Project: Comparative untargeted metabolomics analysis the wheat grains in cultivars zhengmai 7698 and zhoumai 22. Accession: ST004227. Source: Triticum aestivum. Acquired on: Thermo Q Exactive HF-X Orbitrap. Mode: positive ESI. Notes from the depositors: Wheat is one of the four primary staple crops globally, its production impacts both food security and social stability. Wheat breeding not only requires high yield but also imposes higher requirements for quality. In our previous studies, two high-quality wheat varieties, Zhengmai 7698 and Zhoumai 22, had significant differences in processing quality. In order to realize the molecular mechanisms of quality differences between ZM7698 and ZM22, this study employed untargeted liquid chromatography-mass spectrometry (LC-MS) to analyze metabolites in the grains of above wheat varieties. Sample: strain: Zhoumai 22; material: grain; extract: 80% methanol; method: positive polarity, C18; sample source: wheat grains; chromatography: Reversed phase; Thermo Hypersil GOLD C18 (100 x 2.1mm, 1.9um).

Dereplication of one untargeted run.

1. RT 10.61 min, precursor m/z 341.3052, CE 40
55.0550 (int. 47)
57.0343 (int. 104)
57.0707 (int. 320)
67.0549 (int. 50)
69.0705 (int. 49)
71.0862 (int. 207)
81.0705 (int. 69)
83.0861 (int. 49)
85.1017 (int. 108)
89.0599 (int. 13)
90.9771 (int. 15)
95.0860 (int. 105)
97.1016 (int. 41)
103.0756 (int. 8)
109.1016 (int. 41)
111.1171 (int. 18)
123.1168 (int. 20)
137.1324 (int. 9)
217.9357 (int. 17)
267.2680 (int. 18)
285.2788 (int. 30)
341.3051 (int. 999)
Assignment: Composition C21H41O3+; not identified further. Likely class: Glycerolipids.
Peaks:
  55.0550 C4H7+
  57.0343 C3H5O+
  57.0707 C4H9+
  67.0549 C5H7+
  69.0705 C5H9+
  71.0862 C5H11+
  81.0705 C6H9+
  83.0861 C6H11+
  85.1017 C6H13+
  95.0860 C7H11+
  97.1016 C7H13+
  109.1016 C8H13+
  111.1171 C8H15+
  123.1168 C9H15+
  285.2788 C18H37O2+ (C3H4O lost)
  341.3051 C21H41O3+ precursor

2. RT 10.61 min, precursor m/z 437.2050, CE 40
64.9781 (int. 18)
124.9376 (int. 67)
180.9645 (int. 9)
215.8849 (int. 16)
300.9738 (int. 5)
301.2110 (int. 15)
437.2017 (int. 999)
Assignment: Unknown.

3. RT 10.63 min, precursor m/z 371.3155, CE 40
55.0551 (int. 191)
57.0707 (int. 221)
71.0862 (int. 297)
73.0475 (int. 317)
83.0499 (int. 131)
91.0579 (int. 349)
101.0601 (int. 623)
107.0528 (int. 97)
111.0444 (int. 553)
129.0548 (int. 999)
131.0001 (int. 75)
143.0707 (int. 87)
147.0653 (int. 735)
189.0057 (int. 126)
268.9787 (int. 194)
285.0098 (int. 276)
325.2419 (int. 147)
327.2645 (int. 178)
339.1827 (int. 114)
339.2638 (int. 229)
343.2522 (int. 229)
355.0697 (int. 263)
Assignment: Composition C22H43O4+; not identified further.
Peaks:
  55.0551 C4H7+
  57.0707 C4H9+
  71.0862 C5H11+
  83.0499 C5H7O+
  101.0601 C5H9O2+
  111.0444 C6H7O2+
  129.0548 C6H9O3+
  143.0707 C7H11O3+
  147.0653 C6H11O4+

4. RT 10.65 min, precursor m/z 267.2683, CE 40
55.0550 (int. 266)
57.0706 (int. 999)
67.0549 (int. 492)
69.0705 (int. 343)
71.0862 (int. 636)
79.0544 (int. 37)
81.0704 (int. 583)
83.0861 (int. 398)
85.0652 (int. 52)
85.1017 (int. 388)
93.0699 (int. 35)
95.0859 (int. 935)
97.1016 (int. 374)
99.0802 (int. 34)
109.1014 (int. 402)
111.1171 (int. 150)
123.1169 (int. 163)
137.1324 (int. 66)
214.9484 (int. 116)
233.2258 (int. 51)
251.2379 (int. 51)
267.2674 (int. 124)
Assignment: Composition C18H35O+; not identified further.
Peaks:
  55.0550 C4H7+
  57.0706 C4H9+
  67.0549 C5H7+
  69.0705 C5H9+
  71.0862 C5H11+
  81.0704 C6H9+
  83.0861 C6H11+
  85.0652 C5H9O+
  85.1017 C6H13+
  95.0859 C7H11+
  97.1016 C7H13+
  109.1014 C8H13+
  111.1171 C8H15+
  123.1169 C9H15+
  137.1324 C10H17+
  251.2379 C17H31O+ (CH4 lost)
  267.2674 C18H35O+ precursor

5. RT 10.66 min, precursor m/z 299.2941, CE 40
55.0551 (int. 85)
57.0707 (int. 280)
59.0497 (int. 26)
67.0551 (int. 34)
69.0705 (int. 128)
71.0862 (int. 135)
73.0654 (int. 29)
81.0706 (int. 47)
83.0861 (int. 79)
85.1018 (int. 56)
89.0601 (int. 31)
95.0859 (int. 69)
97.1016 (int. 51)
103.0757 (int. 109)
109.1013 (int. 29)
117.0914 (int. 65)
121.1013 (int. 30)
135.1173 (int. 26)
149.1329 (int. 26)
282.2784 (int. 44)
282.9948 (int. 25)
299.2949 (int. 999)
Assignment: Likely formula C19H38O2 ([M+H]+, ion C19H39O2+).
Peaks:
  55.0551 C4H7+
  57.0707 C4H9+
  59.0497 C3H7O+
  67.0551 C5H7+
  69.0705 C5H9+
  71.0862 C5H11+
  73.0654 C4H9O+
  81.0706 C6H9+
  83.0861 C6H11+
  85.1018 C6H13+
  95.0859 C7H11+
  97.1016 C7H13+
  103.0757 C5H11O2+
  109.1013 C8H13+
  117.0914 C6H13O2+
  121.1013 C9H13+
  135.1173 C10H15+
  149.1329 C11H17+
  299.2949 C19H39O2+ precursor

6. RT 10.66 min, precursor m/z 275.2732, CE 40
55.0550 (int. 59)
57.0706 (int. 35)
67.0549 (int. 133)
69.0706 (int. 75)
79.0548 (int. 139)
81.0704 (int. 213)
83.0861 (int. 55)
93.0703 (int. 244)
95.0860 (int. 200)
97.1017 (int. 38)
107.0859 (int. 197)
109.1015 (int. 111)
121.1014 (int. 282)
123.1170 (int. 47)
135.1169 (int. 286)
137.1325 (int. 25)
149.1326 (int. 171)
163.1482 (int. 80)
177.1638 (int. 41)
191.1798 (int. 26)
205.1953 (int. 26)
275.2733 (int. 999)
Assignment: Composition C20H35+; not identified further.
Peaks:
  55.0550 C4H7+
  57.0706 C4H9+
  67.0549 C5H7+
  69.0706 C5H9+
  79.0548 C6H7+
  81.0704 C6H9+
  83.0861 C6H11+
  93.0703 C7H9+
  95.0860 C7H11+
  97.1017 C7H13+
  107.0859 C8H11+
  109.1015 C8H13+
  121.1014 C9H13+
  123.1170 C9H15+
  135.1169 C10H15+
  137.1325 C10H17+
  149.1326 C11H17+
  163.1482 C12H19+
  177.1638 C13H21+ (C7H14 lost)
  191.1798 C14H23+ (C6H12 lost)
  205.1953 C15H25+ (C5H10 lost)
  275.2733 C20H35+ precursor

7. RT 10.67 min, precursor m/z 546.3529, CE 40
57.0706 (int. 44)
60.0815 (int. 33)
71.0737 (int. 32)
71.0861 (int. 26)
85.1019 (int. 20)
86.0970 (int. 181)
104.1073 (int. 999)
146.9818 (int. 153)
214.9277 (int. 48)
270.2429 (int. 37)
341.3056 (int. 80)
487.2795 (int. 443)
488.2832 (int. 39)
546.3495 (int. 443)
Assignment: Composition C26H54NNaO7P+; not identified further. Likely class: Glycerophospholipids.
Peaks:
  57.0706 C4H9+
  86.0970 C5H12N+
  104.1073 C5H14NO+
  146.9818 C2H5NaO4P+
  341.3056 C21H41O3+
  487.2795 C23H45NaO7P+ (C3H9N lost)
  546.3495 C26H54NNaO7P+ precursor

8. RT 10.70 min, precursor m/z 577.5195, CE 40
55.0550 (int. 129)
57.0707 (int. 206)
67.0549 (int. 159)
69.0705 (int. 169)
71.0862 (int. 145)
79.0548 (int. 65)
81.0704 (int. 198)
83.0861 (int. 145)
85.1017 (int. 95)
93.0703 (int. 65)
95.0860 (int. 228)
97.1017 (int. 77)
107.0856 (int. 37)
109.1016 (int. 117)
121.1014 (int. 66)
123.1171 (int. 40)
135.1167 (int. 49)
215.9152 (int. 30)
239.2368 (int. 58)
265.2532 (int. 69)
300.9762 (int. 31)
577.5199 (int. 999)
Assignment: Tentative composition C37H69O4+.
Peaks:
  55.0550 C4H7+
  57.0707 C4H9+
  67.0549 C5H7+
  69.0705 C5H9+
  71.0862 C5H11+
  79.0548 C6H7+
  81.0704 C6H9+
  83.0861 C6H11+
  85.1017 C6H13+
  93.0703 C7H9+
  95.0860 C7H11+
  97.1017 C7H13+
  107.0856 C8H11+
  109.1016 C8H13+
  121.1014 C9H13+
  123.1171 C9H15+
  135.1167 C10H15+
  239.2368 C16H31O+
  265.2532 C18H33O+
  577.5199 C37H69O4+ precursor

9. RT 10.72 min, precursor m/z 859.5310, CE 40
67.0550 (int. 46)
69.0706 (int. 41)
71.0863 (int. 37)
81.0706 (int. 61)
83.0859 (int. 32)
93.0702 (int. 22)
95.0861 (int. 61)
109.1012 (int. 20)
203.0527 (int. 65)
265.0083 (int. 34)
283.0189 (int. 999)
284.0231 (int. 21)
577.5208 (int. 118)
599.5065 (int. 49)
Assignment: Likely formula C43H81O13P ([M+Na]+, ion C43H81NaO13P+).
Peaks:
  67.0550 C5H7+
  69.0706 C5H9+
  81.0706 C6H9+
  95.0861 C7H11+
  203.0527 C6H12NaO6+
  283.0189 C6H13NaO9P+
  577.5208 C37H69O4+
  599.5065 C39H67O4+

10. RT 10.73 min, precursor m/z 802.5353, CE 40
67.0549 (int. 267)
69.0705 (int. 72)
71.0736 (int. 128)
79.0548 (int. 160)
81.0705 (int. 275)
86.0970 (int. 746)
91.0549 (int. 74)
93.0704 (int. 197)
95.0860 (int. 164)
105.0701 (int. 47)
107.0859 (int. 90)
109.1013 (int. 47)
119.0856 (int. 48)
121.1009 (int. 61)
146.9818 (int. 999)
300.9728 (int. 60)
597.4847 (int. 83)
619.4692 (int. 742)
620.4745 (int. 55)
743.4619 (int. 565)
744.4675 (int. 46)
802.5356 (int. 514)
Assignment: Composition C44H78NNaO8P+; not identified further. Likely class: Glycerophospholipids.
Peaks:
  67.0549 C5H7+
  69.0705 C5H9+
  79.0548 C6H7+
  81.0705 C6H9+
  86.0970 C5H12N+
  91.0549 C7H7+
  93.0704 C7H9+
  95.0860 C7H11+
  105.0701 C8H9+
  107.0859 C8H11+
  109.1013 C8H13+
  119.0856 C9H11+
  121.1009 C9H13+
  146.9818 C2H5NaO4P+
  619.4692 C32H69NaO7P+
  743.4619 C41H69NaO8P+ (C3H9N lost)
  802.5356 C44H78NNaO8P+ precursor

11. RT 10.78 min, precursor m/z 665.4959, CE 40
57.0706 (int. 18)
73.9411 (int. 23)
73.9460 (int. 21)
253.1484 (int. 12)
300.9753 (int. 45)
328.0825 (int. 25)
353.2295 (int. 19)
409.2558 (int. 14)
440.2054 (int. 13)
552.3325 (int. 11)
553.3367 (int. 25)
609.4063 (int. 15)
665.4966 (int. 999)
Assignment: No confident match or formula.

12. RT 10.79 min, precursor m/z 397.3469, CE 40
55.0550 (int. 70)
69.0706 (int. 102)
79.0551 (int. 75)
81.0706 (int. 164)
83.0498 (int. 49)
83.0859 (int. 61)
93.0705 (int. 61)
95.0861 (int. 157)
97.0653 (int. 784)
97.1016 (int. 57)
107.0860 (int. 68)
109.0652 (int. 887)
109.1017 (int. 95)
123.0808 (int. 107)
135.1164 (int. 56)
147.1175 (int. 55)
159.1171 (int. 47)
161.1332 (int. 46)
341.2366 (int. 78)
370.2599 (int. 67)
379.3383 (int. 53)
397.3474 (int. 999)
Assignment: Likely formula C28H44O ([M+H]+, ion C28H45O+).
Peaks:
  55.0550 C4H7+
  69.0706 C5H9+
  79.0551 C6H7+
  81.0706 C6H9+
  83.0498 C5H7O+
  83.0859 C6H11+
  93.0705 C7H9+
  95.0861 C7H11+
  97.0653 C6H9O+
  97.1016 C7H13+
  107.0860 C8H11+
  109.0652 C7H9O+
  109.1017 C8H13+
  123.0808 C8H11O+
  135.1164 C10H15+
  147.1175 C11H15+
  159.1171 C12H15+
  161.1332 C12H17+
  379.3383 C28H43+ (H2O lost)
  397.3474 C28H45O+ precursor
Ranked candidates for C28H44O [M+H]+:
  Ergosta-4,24(28)-dien-3-one, C=C(CCC(C)C1CCC2C3CCC4=CC(=O)CCC4(C)C3CCC12C)C(C)C: 30%
  CCC(C=CCC1CCC2C3CCC4=CC(=O)CCC4(C)C3CCC12C)C(C)C: 4%
  something else: 66%

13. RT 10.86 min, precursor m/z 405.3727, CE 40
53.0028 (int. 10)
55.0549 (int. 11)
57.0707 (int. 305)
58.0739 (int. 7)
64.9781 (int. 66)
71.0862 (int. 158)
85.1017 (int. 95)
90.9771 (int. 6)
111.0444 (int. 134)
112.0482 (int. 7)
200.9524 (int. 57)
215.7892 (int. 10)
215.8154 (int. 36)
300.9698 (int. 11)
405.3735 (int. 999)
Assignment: Likely formula C27H48O2 ([M+H]+, ion C27H49O2+). Likely class: Phenols.
Peaks:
  57.0707 C4H9+
  71.0862 C5H11+
  85.1017 C6H13+
  111.0444 C6H7O2+
  405.3735 C27H49O2+ precursor
Ranked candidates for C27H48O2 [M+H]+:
  5-henicosylbenzene-1,3-diol, CCCCCCCCCCCCCCCCCCCCCc1cc(O)cc(O)c1: 18%
  4-henicosoxyphenol, CCCCCCCCCCCCCCCCCCCCCOc1ccc(O)cc1: 7%
  2-henicosylbenzene-1,3-diol, CCCCCCCCCCCCCCCCCCCCCc1c(O)cccc1O: 5%
  something else: 70%

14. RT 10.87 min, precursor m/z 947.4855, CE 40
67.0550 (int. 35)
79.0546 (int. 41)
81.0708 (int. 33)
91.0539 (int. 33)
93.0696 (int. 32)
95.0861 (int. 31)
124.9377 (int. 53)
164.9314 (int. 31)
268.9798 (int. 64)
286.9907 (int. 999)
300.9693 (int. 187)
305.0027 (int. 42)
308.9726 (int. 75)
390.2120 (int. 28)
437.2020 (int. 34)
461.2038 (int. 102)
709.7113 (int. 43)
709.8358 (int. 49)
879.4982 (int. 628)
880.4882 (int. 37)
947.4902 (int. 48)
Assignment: No annotation.

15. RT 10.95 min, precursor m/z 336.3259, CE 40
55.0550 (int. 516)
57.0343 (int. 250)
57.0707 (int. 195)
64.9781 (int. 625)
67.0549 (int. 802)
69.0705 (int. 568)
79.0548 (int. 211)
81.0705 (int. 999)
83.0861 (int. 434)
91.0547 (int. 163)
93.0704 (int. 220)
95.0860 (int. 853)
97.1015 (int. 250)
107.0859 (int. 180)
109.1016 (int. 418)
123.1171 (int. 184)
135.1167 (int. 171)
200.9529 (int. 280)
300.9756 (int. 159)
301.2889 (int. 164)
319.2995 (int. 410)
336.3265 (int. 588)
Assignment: Composition C22H42NO+; not identified further.
Peaks:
  55.0550 C4H7+
  57.0343 C3H5O+
  57.0707 C4H9+
  67.0549 C5H7+
  69.0705 C5H9+
  79.0548 C6H7+
  81.0705 C6H9+
  83.0861 C6H11+
  91.0547 C7H7+
  93.0704 C7H9+
  95.0860 C7H11+
  97.1015 C7H13+
  107.0859 C8H11+
  109.1016 C8H13+
  123.1171 C9H15+
  135.1167 C10H15+
  301.2889 C22H37+ (H2O + NH3 lost)
  319.2995 C22H39O+ (NH3 lost)
  336.3265 C22H42NO+ precursor

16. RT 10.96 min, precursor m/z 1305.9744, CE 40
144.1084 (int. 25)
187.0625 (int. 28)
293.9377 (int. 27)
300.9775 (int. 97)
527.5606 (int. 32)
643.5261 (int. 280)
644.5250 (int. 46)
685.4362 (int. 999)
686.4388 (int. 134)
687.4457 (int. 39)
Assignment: Not annotated.

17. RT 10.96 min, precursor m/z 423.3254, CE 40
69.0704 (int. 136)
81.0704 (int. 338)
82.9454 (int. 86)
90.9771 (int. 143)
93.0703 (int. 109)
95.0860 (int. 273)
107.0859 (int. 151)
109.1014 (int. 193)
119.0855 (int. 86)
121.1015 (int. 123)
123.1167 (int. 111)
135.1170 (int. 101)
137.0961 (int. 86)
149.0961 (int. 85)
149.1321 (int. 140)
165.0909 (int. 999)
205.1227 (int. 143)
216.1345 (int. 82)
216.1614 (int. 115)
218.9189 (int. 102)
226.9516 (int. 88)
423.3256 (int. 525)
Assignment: Composition C29H43O2+; not identified further. Likely class: Prenol lipids.
Peaks:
  69.0704 C5H9+
  81.0704 C6H9+
  93.0703 C7H9+
  95.0860 C7H11+
  107.0859 C8H11+
  109.1014 C8H13+
  119.0855 C9H11+
  121.1015 C9H13+
  123.1167 C9H15+
  135.1170 C10H15+
  137.0961 C9H13O+
  149.0961 C10H13O+
  149.1321 C11H17+
  165.0909 C10H13O2+
  205.1227 C13H17O2+
  423.3256 C29H43O2+ precursor
Ranked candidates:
  Vatiquinone, CC(C)=CCCC(C)=CCCC(C)=CCCC(C)(O)CCC1=C(C)C(=O)C(C)=C(C)C1=O as [M+H-H2O]+: 30%
  CC(C)=CCCC(C)=CC=CC(C)=CCCC1(C)CCc2c(C)c(O)c(C)c(C)c2O1 as [M+H]+: 10%
  something else: 60%

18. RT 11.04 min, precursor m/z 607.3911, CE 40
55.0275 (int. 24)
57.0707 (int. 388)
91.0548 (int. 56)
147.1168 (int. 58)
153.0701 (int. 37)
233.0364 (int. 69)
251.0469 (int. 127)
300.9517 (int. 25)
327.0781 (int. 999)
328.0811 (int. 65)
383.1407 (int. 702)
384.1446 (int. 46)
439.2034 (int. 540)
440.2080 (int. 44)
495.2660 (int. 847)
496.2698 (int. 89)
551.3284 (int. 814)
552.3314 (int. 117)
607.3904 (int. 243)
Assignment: Likely formula C38H55O4P ([M+H]+, ion C38H56O4P+).
Peaks:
  57.0707 C4H9+
  91.0548 C7H7+
  147.1168 C11H15+
  233.0364 C12H10O3P+
  251.0469 C12H12O4P+
  327.0781 C18H16O4P+
  383.1407 C22H24O4P+
  439.2034 C26H32O4P+
  495.2660 C30H40O4P+
  551.3284 C34H48O4P+ (C4H8 lost)
  607.3904 C38H56O4P+ precursor
Ranked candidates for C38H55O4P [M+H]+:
  CC(C)(C)c1ccc(OP(=O)(Oc2ccc(C(C)(C)C)cc2C(C)(C)C)Oc2ccc(C(C)(C)C)cc2C(C)(C)C)cc1 (in silico): 15%
  (2-tert-butylphenyl) bis(2,4-ditert-butylphenyl) phosphate, CC(C)(C)c1ccc(OP(=O)(Oc2ccccc2C(C)(C)C)Oc2ccc(C(C)(C)C)cc2C(C)(C)C)c(C(C)(C)C)c1: 14%
  something else: 71%

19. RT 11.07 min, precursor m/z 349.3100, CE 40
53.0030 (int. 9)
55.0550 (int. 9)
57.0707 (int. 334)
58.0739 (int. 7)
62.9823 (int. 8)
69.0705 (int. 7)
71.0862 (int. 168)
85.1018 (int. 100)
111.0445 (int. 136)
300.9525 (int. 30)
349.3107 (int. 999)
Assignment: Likely formula C23H40O2 ([M+H]+, ion C23H41O2+).
Peaks:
  57.0707 C4H9+
  71.0862 C5H11+
  85.1018 C6H13+
  111.0445 C6H7O2+
  349.3107 C23H41O2+ precursor
Ranked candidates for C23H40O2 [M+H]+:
  5-Heptadecylresorcinol, CCCCCCCCCCCCCCCCCc1cc(O)cc(O)c1: 24%
  4-heptadecoxyphenol, CCCCCCCCCCCCCCCCCOc1ccc(O)cc1: 3%
  something else: 73%

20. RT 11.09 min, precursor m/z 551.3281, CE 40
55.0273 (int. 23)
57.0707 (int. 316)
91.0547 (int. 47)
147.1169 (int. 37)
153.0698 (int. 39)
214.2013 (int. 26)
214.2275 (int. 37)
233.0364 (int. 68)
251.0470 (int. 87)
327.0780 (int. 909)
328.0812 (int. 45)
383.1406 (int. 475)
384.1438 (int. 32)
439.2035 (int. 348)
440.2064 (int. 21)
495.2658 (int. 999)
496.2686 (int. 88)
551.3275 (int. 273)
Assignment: Composition C34H48O4P+; not identified further. Likely class: Organic phosphoric acids and derivatives.
Peaks:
  57.0707 C4H9+
  91.0547 C7H7+
  233.0364 C12H10O3P+
  251.0470 C12H12O4P+
  327.0780 C18H16O4P+
  383.1406 C22H24O4P+
  439.2035 C26H32O4P+
  495.2658 C30H40O4P+ (C4H8 lost)
  551.3275 C34H48O4P+ precursor

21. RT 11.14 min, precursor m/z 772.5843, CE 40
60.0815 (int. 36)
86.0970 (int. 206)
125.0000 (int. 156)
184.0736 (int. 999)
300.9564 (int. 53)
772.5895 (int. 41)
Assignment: Composition C43H83NO8P+; not identified further. Likely class: Glycerophospholipids.
Peaks:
  86.0970 C5H12N+
  125.0000 C2H6O4P+
  184.0736 C5H15NO4P+
  772.5895 C43H83NO8P+ precursor

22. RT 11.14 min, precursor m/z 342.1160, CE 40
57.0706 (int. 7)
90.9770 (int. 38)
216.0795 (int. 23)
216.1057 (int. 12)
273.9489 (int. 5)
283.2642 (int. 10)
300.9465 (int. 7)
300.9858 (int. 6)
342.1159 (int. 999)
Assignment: Unassigned.

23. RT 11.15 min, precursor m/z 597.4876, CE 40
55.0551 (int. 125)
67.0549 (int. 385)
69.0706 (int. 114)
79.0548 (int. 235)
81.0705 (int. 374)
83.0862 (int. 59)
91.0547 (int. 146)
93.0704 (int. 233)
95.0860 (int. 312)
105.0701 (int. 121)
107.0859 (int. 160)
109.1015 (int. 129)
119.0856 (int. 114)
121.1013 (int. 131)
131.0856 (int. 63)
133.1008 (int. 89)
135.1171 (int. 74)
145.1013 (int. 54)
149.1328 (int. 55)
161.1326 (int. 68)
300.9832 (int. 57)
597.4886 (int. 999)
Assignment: Composition C39H65O4+; not identified further. Likely class: Glycerolipids.
Peaks:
  55.0551 C4H7+
  67.0549 C5H7+
  69.0706 C5H9+
  79.0548 C6H7+
  81.0705 C6H9+
  83.0862 C6H11+
  91.0547 C7H7+
  93.0704 C7H9+
  95.0860 C7H11+
  105.0701 C8H9+
  107.0859 C8H11+
  109.1015 C8H13+
  119.0856 C9H11+
  121.1013 C9H13+
  131.0856 C10H11+
  133.1008 C10H13+
  135.1171 C10H15+
  145.1013 C11H13+
  149.1328 C11H17+
  161.1326 C12H17+
  597.4886 C39H65O4+ precursor

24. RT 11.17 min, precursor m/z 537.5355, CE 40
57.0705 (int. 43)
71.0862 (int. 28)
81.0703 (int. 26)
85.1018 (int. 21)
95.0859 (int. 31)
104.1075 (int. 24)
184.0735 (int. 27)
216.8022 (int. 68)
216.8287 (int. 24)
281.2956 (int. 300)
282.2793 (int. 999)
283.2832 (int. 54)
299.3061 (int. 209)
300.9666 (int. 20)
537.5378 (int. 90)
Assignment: Likely formula C34H68N2O2 ([M+H]+, ion C34H69N2O2+). Likely class: Fatty Acyls.
Peaks:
  57.0705 C4H9+
  281.2956 C18H37N2+
  282.2793 C18H36NO+
  299.3061 C18H39N2O+
  537.5378 C34H69N2O2+ precursor
Ranked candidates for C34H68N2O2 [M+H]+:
  N-[2-(hexadecanoylamino)ethyl]hexadecanamide, CCCCCCCCCCCCCCCC(=O)NCCNC(=O)CCCCCCCCCCCCCCC: 60%
  2-hexyl-N-[2-(2-hexyldecanoylamino)ethyl]decanamide, CCCCCCCCC(CCCCCC)C(=O)NCCNC(=O)C(CCCCCC)CCCCCCCC: 4%
  something else: 36%

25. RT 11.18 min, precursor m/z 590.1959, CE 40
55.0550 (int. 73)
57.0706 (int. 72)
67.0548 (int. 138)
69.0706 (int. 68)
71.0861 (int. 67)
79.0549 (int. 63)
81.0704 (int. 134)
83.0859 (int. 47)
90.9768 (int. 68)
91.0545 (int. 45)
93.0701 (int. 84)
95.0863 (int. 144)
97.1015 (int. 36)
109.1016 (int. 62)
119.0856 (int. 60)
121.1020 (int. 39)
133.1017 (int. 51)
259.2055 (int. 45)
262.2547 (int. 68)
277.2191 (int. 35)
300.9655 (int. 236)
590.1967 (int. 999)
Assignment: Best formula C28H32FN3O8S as [M+H]+; not identified further.
Peaks:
  55.0550 C4H7+
  57.0706 C4H9+
  67.0548 C5H7+
  69.0706 C5H9+
  71.0861 C5H11+
  81.0704 C6H9+
  83.0859 C6H11+
  91.0545 C7H7+
  93.0701 C7H9+
  95.0863 C7H11+
  97.1015 C7H13+
  109.1016 C8H13+
  119.0856 C9H11+
  133.1017 C10H13+
  259.2055 C18H27O+
  590.1967 C28H33FN3O8S+ precursor
